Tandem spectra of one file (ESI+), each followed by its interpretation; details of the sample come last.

MsmsSpectrum(spectrum="S1", charge_state="1+", precursor_mz=224.1289, collision_energy=30, peak_list=[(224.1289,100,"C12H18NO3+ (precursor)"),(165.0552,96,"C9H9O3+ loss of C3H9N"),(121.0652,44,"C8H9O+ loss of C4H9NO2"),(93.0702,44,"C7H9+ loss of C5H9NO3"),(58.0653,37,"C3H8N+ loss of C9H10O3"),(155.9754,20),(177.9572,17),(60.0810,14,"C3H10N+ loss of C9H8O3"),(156.9830,12),(79.0545,11,"C6H7+ loss of C6H11NO3"),(200.9732,8),(166.0581,6),(137.9644,5),(159.9462,5)])
Annotation: Composition C12H18NO3+; not identified further. Retention 3.9 min.

MsmsSpectrum(spectrum="S2", charge_state="1+", precursor_mz=149.0237, collision_energy=30, peak_list=[(149.0237,100,"C8H5O3+ (precursor)"),(121.0290,11,"C7H5O2+ loss of CO"),(126.9725,4),(121.0394,3),(40.0388,2),(69.9597,1)])
Annotation: Composition C8H5O3+; not identified further. May be an in-source fragment. Retention 3.6 min.

MsmsSpectrum(spectrum="S3", charge_state="1+", precursor_mz=267.1809, collision_energy=30, peak_list=[(89.0601,100,"C4H9O2+ loss of C8H18O4"),(99.0809,55,"C6H11O+ loss of C6H16O5"),(81.0700,44,"C6H9+ loss of C6H18O6"),(73.0286,40,"C3H5O2+ loss of C9H22O4"),(123.1169,39,"C9H15+ loss of C3H12O6"),(136.0622,33),(69.0698,31,"C5H9+ loss of C7H18O6"),(146.1341,29)])
Annotation: Ion formula probably C12H27O6+. Retention 3.8 min.

MsmsSpectrum(spectrum="S4", charge_state="1+", precursor_mz=124.0872, collision_energy=30, peak_list=[(124.0872,100,"C6H10N3+ (precursor)"),(42.0340,54,"C2H4N+ loss of C4H6N2"),(83.0608,5,"C4H7N2+ loss of C2H3N"),(100.0247,5),(81.0700,3),(96.0440,2)])
Annotation: Likely formula C6H9N3 ([M+H]+, ion C6H10N3+). Retention 3.6 min.
Chance of each structure for C6H9N3 [M+H]+: 2,4,6-trimethyl-1,3,5-triazine, Cc1nc(C)nc(C)n1 (0.43); 3,3'-Iminobispropanenitrile, N#CCCNCCC#N (0.10); 2,5-dimethylpyrimidin-4-amine, Cc1ncc(C)c(N)n1 (0.03); not listed (0.44)

MsmsSpectrum(spectrum="S5", charge_state="1+", precursor_mz=279.1600, collision_energy=30, peak_list=[(149.0238,100,"C8H5O3+ loss of C8H18O"),(150.0276,8),(221.1342,8),(150.1401,8),(130.0607,7),(71.9895,7)])
Annotation: Likely formula C16H22O4 ([M+H]+, ion C16H23O4+). Class: Benzene and substituted derivatives. Retention 3.6 min.
Chance of each structure for C16H22O4 [M+H]+: Dibutyl phthalate, CCCCOC(=O)c1ccccc1C(=O)OCCCC (0.30); Diisobutyl phthalate, CC(C)COC(=O)c1ccccc1C(=O)OCC(C)C (0.05); Octyl hydrogen phthalate, CCCCCCCCOC(=O)c1ccccc1C(=O)O (0.04); not listed (0.61)

MsmsSpectrum(spectrum="S6", charge_state="1+", precursor_mz=388.2555, collision_energy=30, peak_list=[(89.0600,100,"C4H9O2+"),(133.0864,40,"C6H13O3+"),(177.1127,7,"C8H17O4+"),(84.0812,6),(225.7381,4),(193.1942,4)])
Annotation: Octaethylene glycol, OCCOCCOCCOCCOCCOCCOCCOCCO; C16H34O9, [M+NH4]+. No standard was run. Retention 3.6 min.
Chance of each structure for C16H34O9 [M+NH4]+: Octaethylene glycol, OCCOCCOCCOCCOCCOCCOCCOCCO (0.91); not listed (0.09)

MsmsSpectrum(spectrum="S7", charge_state="1+", precursor_mz=124.0872, collision_energy=30, peak_list=[(124.0873,100,"C6H10N3+ (precursor)"),(42.0340,48,"C2H4N+ loss of C4H6N2"),(100.0246,4),(96.0448,3),(83.0607,3,"C4H7N2+ loss of C2H3N"),(69.0230,2),(81.0699,2),(105.0296,2)])
Annotation: Likely formula C6H9N3 ([M+H]+, ion C6H10N3+). Retention 3.9 min.
Chance of each structure for C6H9N3 [M+H]+: 2,4,6-trimethyl-1,3,5-triazine, Cc1nc(C)nc(C)n1 (0.43); 3,3'-Iminobispropanenitrile, N#CCCNCCC#N (0.10); 2,5-dimethylpyrimidin-4-amine, Cc1ncc(C)c(N)n1 (0.03); not listed (0.44)

MsmsSpectrum(spectrum="S8", charge_state="1+", precursor_mz=124.0873, collision_energy=30, peak_list=[(124.0873,100,"C6H10N3+ (precursor)"),(42.0340,50,"C2H4N+ loss of C4H6N2"),(100.0248,4),(96.0446,4),(83.0602,4,"C4H7N2+ loss of C2H3N"),(102.0215,2),(65.0616,2),(48.0452,2)])
Annotation: Likely formula C6H9N3 ([M+H]+, ion C6H10N3+). Retention 3.7 min.
Chance of each structure for C6H9N3 [M+H]+: 2,4,6-trimethyl-1,3,5-triazine, Cc1nc(C)nc(C)n1 (0.43); 3,3'-Iminobispropanenitrile, N#CCCNCCC#N (0.10); 2,5-dimethylpyrimidin-4-amine, Cc1ncc(C)c(N)n1 (0.03); not listed (0.44)

MsmsSpectrum(spectrum="S9", charge_state="1+", precursor_mz=224.1288, collision_energy=30, peak_list=[(224.1288,100,"C12H18NO3+ (precursor)"),(165.0551,88,"C9H9O3+ loss of C3H9N"),(93.0701,42,"C7H9+ loss of C5H9NO3"),(121.0651,41,"C8H9O+ loss of C4H9NO2"),(58.0653,28,"C3H8N+ loss of C9H10O3"),(155.9753,20),(177.9569,18),(60.0809,16,"C3H10N+ loss of C9H8O3"),(200.9730,14),(79.0545,13,"C6H7+ loss of C6H11NO3"),(102.0917,13,"C5H12NO+ loss of C7H6O2"),(156.9836,11),(202.1079,10),(123.1171,7,"C9H15+ loss of C3H3NO3")])
Annotation: Composition C12H18NO3+; not identified further. Retention 3.7 min.

MsmsSpectrum(spectrum="S10", charge_state="1+", precursor_mz=520.3341, collision_energy=30, peak_list=[(89.0600,100,"C4H9O2+"),(133.0863,49,"C6H13O3+"),(87.0443,10,"C4H7O2+"),(130.0871,7),(177.1133,5,"C8H17O4+"),(90.0635,3),(59.0494,2),(134.0899,2),(73.0652,2),(107.0706,2),(131.0709,2),(103.0397,1),(362.8343,1)])
Annotation: Composition C22H50NO12+; not identified further. Retention 3.9 min.

MsmsSpectrum(spectrum="S11", charge_state="1+", precursor_mz=503.3080, collision_energy=30, peak_list=[(89.0600,100,"C4H9O2+"),(133.0863,33,"C6H13O3+"),(87.0442,9,"C4H7O2+"),(103.0393,3),(90.0634,3),(177.1121,3,"C8H17O4+"),(131.0715,2,"C6H11O3+"),(73.0650,1),(112.9015,1)])
Annotation: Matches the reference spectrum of undecaethylene glycol. Formula C22H46O12, ion [M+H]+, structure OCCOCCOCCOCCOCCOCCOCCOCCOCCOCCOCCO. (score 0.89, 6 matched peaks). Retention 3.9 min.

MsmsSpectrum(spectrum="S12", charge_state="1+", precursor_mz=224.1288, collision_energy=30, peak_list=[(224.1288,100,"C12H18NO3+ (precursor)"),(165.0551,90,"C9H9O3+ loss of C3H9N"),(93.0701,49,"C7H9+ loss of C5H9NO3"),(121.0650,36,"C8H9O+ loss of C4H9NO2"),(58.0654,32,"C3H8N+ loss of C9H10O3"),(60.0809,22,"C3H10N+ loss of C9H8O3"),(155.9748,20),(79.0543,17,"C6H7+ loss of C6H11NO3"),(156.9829,15),(177.9568,15),(200.9734,10),(166.0592,10),(159.9461,6),(137.9643,5)])
Annotation: Composition C12H18NO3+; not identified further. Retention 3.9 min.

MsmsSpectrum(spectrum="S13", charge_state="1+", precursor_mz=235.1812, collision_energy=30, peak_list=[(86.0966,100,"C5H12N+ loss of C9H11NO"),(235.1810,8,"C14H23N2O+ (precursor)"),(87.1001,3),(113.9628,3),(200.8290,2)])
Annotation: Likely formula C14H22N2O ([M+H]+, ion C14H23N2O+). Retention 3.7 min.

MsmsSpectrum(spectrum="S14", charge_state="1+", precursor_mz=235.1812, collision_energy=30, peak_list=[(86.0967,100,"C5H12N+ loss of C9H11NO"),(235.1816,8,"C14H23N2O+ (precursor)"),(87.1000,4)])
Annotation: Likely formula C14H22N2O ([M+H]+, ion C14H23N2O+). Retention 3.8 min.

MsmsSpectrum(spectrum="S15", charge_state="1+", precursor_mz=124.0872, collision_energy=30, peak_list=[(124.0872,100,"C6H10N3+ (precursor)"),(42.0340,50,"C2H4N+ loss of C4H6N2"),(100.0244,4),(82.0653,3,"C5H8N+ loss of CH2N2"),(83.0602,2,"C4H7N2+ loss of C2H3N"),(85.9403,2),(45.0312,2)])
Annotation: Likely formula C6H9N3 ([M+H]+, ion C6H10N3+). Retention 3.8 min.
Chance of each structure for C6H9N3 [M+H]+: 2,4,6-trimethyl-1,3,5-triazine, Cc1nc(C)nc(C)n1 (0.43); 3,3'-Iminobispropanenitrile, N#CCCNCCC#N (0.10); 2,5-dimethylpyrimidin-4-amine, Cc1ncc(C)c(N)n1 (0.03); not listed (0.44)

MsmsSpectrum(spectrum="S16", charge_state="1+", precursor_mz=224.1289, collision_energy=30, peak_list=[(224.1288,100,"C12H18NO3+ (precursor)"),(165.0553,89,"C9H9O3+ loss of C3H9N"),(121.0652,44,"C8H9O+ loss of C4H9NO2"),(93.0702,43,"C7H9+ loss of C5H9NO3"),(58.0653,26,"C3H8N+ loss of C9H10O3"),(155.9754,20),(177.9572,15),(79.0544,13,"C6H7+ loss of C6H11NO3"),(60.0809,12,"C3H10N+ loss of C9H8O3"),(200.9728,10),(156.9829,9),(166.0592,6),(102.0915,6,"C5H12NO+ loss of C7H6O2"),(123.1172,5,"C9H15+ loss of C3H3NO3")])
Annotation: Composition C12H18NO3+; not identified further. Retention 3.5 min.

MsmsSpectrum(spectrum="S17", charge_state="1+", precursor_mz=386.2395, collision_energy=30, peak_list=[(89.0600,100,"C4H9O2+"),(113.0599,33,"C6H9O2+"),(133.0868,33,"C6H13O3+"),(87.0445,21,"C4H7O2+"),(177.1127,16,"C8H17O4+"),(115.0653,7),(261.0977,7)])
Annotation: Likely formula C16H32O9 ([M+NH4]+, ion C16H36NO9+). Retention 3.8 min.

MsmsSpectrum(spectrum="S18", charge_state="1+", precursor_mz=224.1289, collision_energy=30, peak_list=[(224.1289,100,"C12H18NO3+ (precursor)"),(165.0552,93,"C9H9O3+ loss of C3H9N"),(93.0702,45,"C7H9+ loss of C5H9NO3"),(121.0652,41,"C8H9O+ loss of C4H9NO2"),(58.0653,27,"C3H8N+ loss of C9H10O3"),(155.9753,16),(60.0810,16,"C3H10N+ loss of C9H8O3"),(79.0545,14,"C6H7+ loss of C6H11NO3"),(177.9572,14),(200.9730,13),(156.9838,9),(166.0585,5),(178.9912,4),(119.0497,4,"C8H7O+ loss of C4H11NO2")])
Annotation: Composition C12H18NO3+; not identified further. Retention 3.8 min.

MsmsSpectrum(spectrum="S19", charge_state="1+", precursor_mz=149.0238, collision_energy=30, peak_list=[(149.0238,100,"C8H5O3+ (precursor)"),(121.0290,11,"C7H5O2+ loss of CO"),(126.9718,4),(65.0389,2,"C5H5+ loss of C3O3"),(121.0391,2),(108.0444,2),(130.9677,2)])
Annotation: Composition C8H5O3+; not identified further. Retention 3.5 min.

MsmsSpectrum(spectrum="S20", charge_state="1+", precursor_mz=235.1812, collision_energy=30, peak_list=[(86.0967,100,"C5H12N+ loss of C9H11NO"),(235.1816,9,"C14H23N2O+ (precursor)"),(87.0999,4)])
Annotation: Likely formula C14H22N2O ([M+H]+, ion C14H23N2O+). Retention 3.8 min.

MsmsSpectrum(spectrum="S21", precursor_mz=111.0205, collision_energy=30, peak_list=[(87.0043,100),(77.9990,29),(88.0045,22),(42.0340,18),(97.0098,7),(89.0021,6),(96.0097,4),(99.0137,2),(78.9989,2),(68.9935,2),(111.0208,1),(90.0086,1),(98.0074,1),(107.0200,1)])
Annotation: Unassigned. Retention 3.7 min.

MsmsSpectrum(spectrum="S22", charge_state="1+", precursor_mz=132.1023, collision_energy=30, peak_list=[(86.0967,100,"C5H12N+ loss of CH2O2"),(88.0047,6),(87.1001,3),(132.1027,3,"C6H14NO2+ (precursor)"),(113.9642,3),(44.0497,3),(86.0604,2),(89.0020,2)])
Annotation: Likely formula C6H13NO2 ([M+H]+, ion C6H14NO2+). Retention 3.5 min.
Chance of each structure for C6H13NO2 [M+H]+: Leucine, CC(C)CC(N)C(=O)O (0.49); Isoleucine, CCC(C)C(N)C(=O)O (0.06); not listed (0.45)

MsmsSpectrum(spectrum="S23", charge_state="1+", precursor_mz=149.0237, collision_energy=30, peak_list=[(149.0238,100,"C8H5O3+ (precursor)"),(121.0290,12,"C7H5O2+ loss of CO"),(126.9724,3),(121.0399,2),(59.0493,1),(144.9827,1),(108.0448,1),(122.0322,1),(126.0551,1),(65.0390,1,"C5H5+ loss of C3O3"),(93.0338,1,"C6H5O+ loss of C2O2"),(111.0440,1),(113.9637,1)])
Annotation: Composition C8H5O3+; not identified further. Retention 3.8 min.

MsmsSpectrum(spectrum="S24", charge_state="1+", precursor_mz=149.0237, collision_energy=30, peak_list=[(149.0237,100,"C8H5O3+ (precursor)"),(121.0288,14,"C7H5O2+ loss of CO"),(126.9722,4),(108.0449,2),(121.0391,2),(65.0385,2,"C5H5+ loss of C3O3"),(144.9828,1),(54.0395,1)])
Annotation: Composition C8H5O3+; not identified further. Retention 3.8 min.

MsmsSpectrum(spectrum="S25", charge_state="1+", precursor_mz=224.1288, collision_energy=30, peak_list=[(224.1289,100,"C12H18NO3+ (precursor)"),(165.0552,86,"C9H9O3+ loss of C3H9N"),(93.0702,42,"C7H9+ loss of C5H9NO3"),(121.0651,39,"C8H9O+ loss of C4H9NO2"),(58.0653,26,"C3H8N+ loss of C9H10O3"),(155.9754,16),(177.9570,16),(60.0810,15,"C3H10N+ loss of C9H8O3"),(79.0545,13,"C6H7+ loss of C6H11NO3"),(200.9730,12),(156.9839,10),(166.0587,7),(178.9912,5),(119.0496,4,"C8H7O+ loss of C4H11NO2")])
Annotation: Composition C12H18NO3+; not identified further. Retention 3.7 min.

MsmsSpectrum(spectrum="S26", charge_state="1+", precursor_mz=124.0872, collision_energy=30, peak_list=[(124.0873,100,"C6H10N3+ (precursor)"),(42.0340,50,"C2H4N+ loss of C4H6N2"),(100.0244,4),(83.0605,3,"C4H7N2+ loss of C2H3N")])
Annotation: Composition C6H10N3+; not identified further. Retention 3.9 min.
Chance of each structure for C6H9N3 [M+H]+: 3,3'-Iminobispropanenitrile, N#CCCNCCC#N (0.30); 2-amino-4,6-dimethylpyrimidine, Cc1cc(C)nc(N)n1 (0.04); not listed (0.66)

MsmsSpectrum(spectrum="S27", charge_state="1+", precursor_mz=453.3449, collision_energy=30, peak_list=[(453.3450,100,"C24H45N4O4+ (precursor)"),(435.3347,81,"C24H43N4O3+ loss of H2O"),(322.2503,55,"C18H32N3O2+ loss of C6H13NO2"),(209.1657,27,"C12H21N2O+"),(114.0917,19,"C6H12NO+"),(436.3390,18),(228.1598,12,"C12H22NO3+"),(226.1919,11,"C12H24N3O+"),(340.2597,8,"C18H34N3O3+ loss of C6H11NO"),(323.2530,7),(227.1766,6,"C12H23N2O2+"),(339.2775,6),(96.0810,6,"C6H10N+"),(89.0598,4)])
Annotation: Composition C24H45N4O4+; not identified further. Class: Lactams. Retention 3.9 min.

MsmsSpectrum(spectrum="S28", charge_state="1+", precursor_mz=224.1289, collision_energy=30, peak_list=[(224.1289,100,"C12H18NO3+ (precursor)"),(165.0551,88,"C9H9O3+ loss of C3H9N"),(93.0701,44,"C7H9+ loss of C5H9NO3"),(121.0652,37,"C8H9O+ loss of C4H9NO2"),(58.0654,27,"C3H8N+ loss of C9H10O3"),(60.0809,17,"C3H10N+ loss of C9H8O3"),(155.9754,16),(79.0545,15,"C6H7+ loss of C6H11NO3"),(177.9572,11),(156.9830,10),(200.9729,10),(143.0940,8),(159.9456,6),(137.9650,6)])
Annotation: Composition C12H18NO3+; not identified further. Retention 3.6 min.

MsmsSpectrum(spectrum="S29", charge_state="1+", precursor_mz=340.2603, collision_energy=30, peak_list=[(322.2500,100,"C18H32N3O2+ loss of H2O"),(340.2606,63,"C18H34N3O3+ (precursor)"),(209.1654,59,"C12H21N2O+ loss of C6H13NO2"),(227.1762,33,"C12H23N2O2+ loss of C6H11NO"),(114.0918,20,"C6H12NO+"),(96.0810,16,"C6H10N+"),(323.2532,13),(226.1934,9),(113.1077,5,"C6H13N2+"),(210.1685,4),(322.2007,3),(322.2994,3),(228.1581,2),(228.1824,2)])
Annotation: Composition C18H34N3O3+; not identified further. Retention 3.6 min.

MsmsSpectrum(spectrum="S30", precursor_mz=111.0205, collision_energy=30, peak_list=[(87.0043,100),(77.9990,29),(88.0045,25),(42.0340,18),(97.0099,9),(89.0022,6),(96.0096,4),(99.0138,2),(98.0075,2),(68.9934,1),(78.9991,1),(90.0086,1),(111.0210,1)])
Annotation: Unknown. Retention 3.5 min.

MsmsSpectrum(spectrum="S31", charge_state="1+", precursor_mz=124.0873, collision_energy=30, peak_list=[(124.0873,100,"C6H10N3+ (precursor)"),(42.0341,51,"C2H4N+ loss of C4H6N2"),(83.0607,4,"C4H7N2+ loss of C2H3N"),(43.0373,3),(102.8657,3)])
Annotation: Likely formula C6H9N3 ([M+H]+, ion C6H10N3+). Retention 3.5 min.
Chance of each structure for C6H9N3 [M+H]+: 2,4,6-trimethyl-1,3,5-triazine, Cc1nc(C)nc(C)n1 (0.43); 3,3'-Iminobispropanenitrile, N#CCCNCCC#N (0.10); 2,5-dimethylpyrimidin-4-amine, Cc1ncc(C)c(N)n1 (0.03); not listed (0.44)

MsmsSpectrum(spectrum="S32", charge_state="1+", precursor_mz=132.1022, collision_energy=30, peak_list=[(86.0966,100,"C5H12N+ loss of CH2O2"),(88.0045,7),(87.1002,4),(89.0021,3),(132.1026,3,"C6H14NO2+ (precursor)"),(72.9378,3),(69.0700,3),(44.0497,2),(113.9635,2),(56.9170,2)])
Annotation: Likely formula C6H13NO2 ([M+H]+, ion C6H14NO2+). Retention 3.7 min.
Chance of each structure for C6H13NO2 [M+H]+: Leucine, CC(C)CC(N)C(=O)O (0.13); Isoleucine, CCC(C)C(N)C(=O)O (0.06); Norleucine, CCCCC(N)C(=O)O (0.04); not listed (0.77)

MsmsSpectrum(spectrum="S33", charge_state="1+", precursor_mz=132.1023, collision_energy=30, peak_list=[(86.0967,100,"C5H12N+ loss of CH2O2"),(88.0047,8),(97.0097,5),(132.1020,4,"C6H14NO2+ (precursor)"),(89.0024,4),(111.0205,4),(113.9638,3),(44.0497,3),(42.0341,3),(87.0999,3),(69.0703,2)])
Annotation: Likely formula C6H13NO2 ([M+H]+, ion C6H14NO2+). Class: Carboxylic acids and derivatives. Retention 3.9 min.
Chance of each structure for C6H13NO2 [M+H]+: Leucine, CC(C)CC(N)C(=O)O (0.13); Isoleucine, CCC(C)C(N)C(=O)O (0.06); Norleucine, CCCCC(N)C(=O)O (0.04); not listed (0.77)

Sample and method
Acquired on: Thermo Orbitrap Exploris 120
Run details: group: thermophile; material: sterilized milk culture; treatment: thermophilic isolate inoculated, 55 C for 48 hours; method: positive ion mode; strain: isolate FR1; chromatography: Reversed phase; ACQUITY UPLC HSS T3 (150 x 2.1mm,1.8um)
Data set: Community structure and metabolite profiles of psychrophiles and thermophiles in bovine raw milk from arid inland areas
